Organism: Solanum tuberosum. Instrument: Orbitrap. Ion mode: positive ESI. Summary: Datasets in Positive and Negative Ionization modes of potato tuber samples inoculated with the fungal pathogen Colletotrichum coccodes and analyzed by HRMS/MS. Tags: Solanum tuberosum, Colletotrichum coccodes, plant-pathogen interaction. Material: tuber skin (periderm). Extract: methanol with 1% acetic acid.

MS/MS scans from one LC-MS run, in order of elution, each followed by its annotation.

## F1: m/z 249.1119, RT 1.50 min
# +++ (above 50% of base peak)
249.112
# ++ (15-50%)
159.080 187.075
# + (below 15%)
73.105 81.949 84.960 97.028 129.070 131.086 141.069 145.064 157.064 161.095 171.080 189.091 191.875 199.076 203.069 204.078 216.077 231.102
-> The ion is C14H17O4+.
Assigned peaks: 97.028 C5H5O2+; 129.070 C10H9+; 131.086 C10H11+; 141.069 C11H9+; 145.064 C10H9O+; 157.064 C11H9O+ (loss of C3H8O3); 159.080 C11H11O+ (loss of C3H6O3); 171.080 C12H11O+ (loss of C2H6O3); 187.075 C12H11O2+ (loss of C2H6O2); 189.091 C12H13O2+ (loss of C2H4O2); 199.076 C13H11O2+ (loss of CH6O2); 204.078 C12H12O3+•; 231.102 C14H15O3+ (loss of H2O); 249.112 C14H17O4+ precursor

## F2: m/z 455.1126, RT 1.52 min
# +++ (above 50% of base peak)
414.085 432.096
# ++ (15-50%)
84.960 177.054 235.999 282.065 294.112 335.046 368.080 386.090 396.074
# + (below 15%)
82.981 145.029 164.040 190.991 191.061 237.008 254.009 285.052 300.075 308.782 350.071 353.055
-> Unassigned.

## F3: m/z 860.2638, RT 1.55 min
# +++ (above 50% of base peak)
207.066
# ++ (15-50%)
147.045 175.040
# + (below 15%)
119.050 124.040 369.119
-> Unknown.

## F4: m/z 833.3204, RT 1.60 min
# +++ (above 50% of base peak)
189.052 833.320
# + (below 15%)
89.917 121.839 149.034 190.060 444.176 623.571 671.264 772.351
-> Not annotated.

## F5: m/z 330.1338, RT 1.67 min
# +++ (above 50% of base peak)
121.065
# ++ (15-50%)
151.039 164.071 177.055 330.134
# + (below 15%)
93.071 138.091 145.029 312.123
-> C18H20NO5+; most likely C18H19NO5 as [M+H]+. No structure assigned.
Assigned peaks: 93.071 C7H9+; 121.065 C8H9O+; 138.091 C8H12NO+; 145.029 C9H5O2+; 151.039 C8H7O3+; 164.071 C9H10NO2+; 177.055 C10H9O3+; 312.123 C18H18NO4+ (loss of H2O); 330.134 C18H20NO5+ precursor

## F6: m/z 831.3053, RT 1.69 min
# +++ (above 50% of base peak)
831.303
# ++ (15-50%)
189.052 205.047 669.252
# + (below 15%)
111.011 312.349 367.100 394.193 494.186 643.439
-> Not annotated.

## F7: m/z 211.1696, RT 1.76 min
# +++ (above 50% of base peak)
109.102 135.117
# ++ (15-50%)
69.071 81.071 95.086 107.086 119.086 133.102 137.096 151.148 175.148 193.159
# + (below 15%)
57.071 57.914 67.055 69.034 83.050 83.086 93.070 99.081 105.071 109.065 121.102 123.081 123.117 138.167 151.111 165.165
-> The ion is C13H23O2+.
Assigned peaks: 57.071 C4H9+; 67.055 C5H7+; 69.034 C4H5O+; 69.071 C5H9+; 81.071 C6H9+; 83.050 C5H7O+; 83.086 C6H11+; 93.070 C7H9+; 95.086 C7H11+; 99.081 C6H11O+; 105.071 C8H9+; 107.086 C8H11+; 109.065 C7H9O+; 109.102 C8H13+; 121.102 C9H13+ (loss of C4H10O2); 123.081 C8H11O+ (loss of C5H12O); 123.117 C9H15+ (loss of C4H8O2); 133.102 C10H13+ (loss of C3H10O2); 135.117 C10H15+ (loss of C3H8O2); 137.096 C9H13O+ (loss of C4H10O); 151.148 C11H19+ (loss of C2H4O2); 165.165 C12H21+ (loss of CH2O2); 175.148 C13H19+ (loss of 2 H2O); 193.159 C13H21O+ (loss of H2O)

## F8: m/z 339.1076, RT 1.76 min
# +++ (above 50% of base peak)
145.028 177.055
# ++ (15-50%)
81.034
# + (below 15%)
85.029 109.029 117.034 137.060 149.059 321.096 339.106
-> The ion is C16H19O8+.
Assigned peaks: 81.034 C5H5O+; 85.029 C4H5O2+; 109.029 C6H5O2+; 117.034 C8H5O+; 137.060 C8H9O2+; 145.028 C9H5O2+; 149.059 C9H9O2+; 177.055 C10H9O3+; 321.096 C16H17O7+ (loss of H2O); 339.106 C16H19O8+ precursor

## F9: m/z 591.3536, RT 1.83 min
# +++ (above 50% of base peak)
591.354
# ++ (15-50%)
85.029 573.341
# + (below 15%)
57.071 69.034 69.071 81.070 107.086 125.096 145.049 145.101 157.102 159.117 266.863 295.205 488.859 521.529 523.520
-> The ion is C33H51O9+.
Assigned peaks: 57.071 C4H9+; 69.034 C4H5O+; 69.071 C5H9+; 81.070 C6H9+; 85.029 C4H5O2+; 107.086 C8H11+; 125.096 C8H13O+; 145.049 C6H9O4+; 145.101 C11H13+; 157.102 C12H13+; 159.117 C12H15+; 295.205 C21H27O+; 573.341 C33H49O8+ (loss of H2O); 591.354 C33H51O9+ precursor

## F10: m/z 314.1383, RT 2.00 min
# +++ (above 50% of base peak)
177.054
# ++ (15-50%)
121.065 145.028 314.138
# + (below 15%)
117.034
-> [M+H]+, C18H19NO4, COc1cc(C=CC(=O)NCCc2ccc(O)cc2)ccc1O, feruloyltyramine [level 2].
Assigned peaks: 117.034 C8H5O+; 121.065 C8H9O+ (*CCc1ccc(O)cc1); 145.028 C9H5O2+; 177.054 C10H9O3+ feruloyl acylium; 314.138 C18H20NO4+ precursor

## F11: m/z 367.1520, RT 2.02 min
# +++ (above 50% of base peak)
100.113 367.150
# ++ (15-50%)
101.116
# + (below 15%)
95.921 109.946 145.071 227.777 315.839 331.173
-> No confident match or formula.

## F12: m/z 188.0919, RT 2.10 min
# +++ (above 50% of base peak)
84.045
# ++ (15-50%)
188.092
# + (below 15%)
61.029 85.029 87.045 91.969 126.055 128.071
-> The ion is C8H14NO4+.
Assigned peaks: 61.029 C2H5O2+; 84.045 C4H6NO+; 85.029 C4H5O2+; 87.045 C4H7O2+; 126.055 C6H8NO2+ (loss of C2H6O2); 128.071 C6H10NO2+ (loss of C2H4O2); 188.092 C8H14NO4+ precursor
Candidates for C8H15NO5 [M+H-H2O]+, with the chance of each: 2-(Acetylamino)-2,6-Dideoxy-Alpha-Galactopyranose, CC(=O)NC1C(O)OC(C)C(O)C1O (0.44); N-(3,4,5-trihydroxy-6-methyloxan-2-yl)acetamide, CC(=O)NC1OC(C)C(O)C(O)C1O (0.05); something else (0.51)
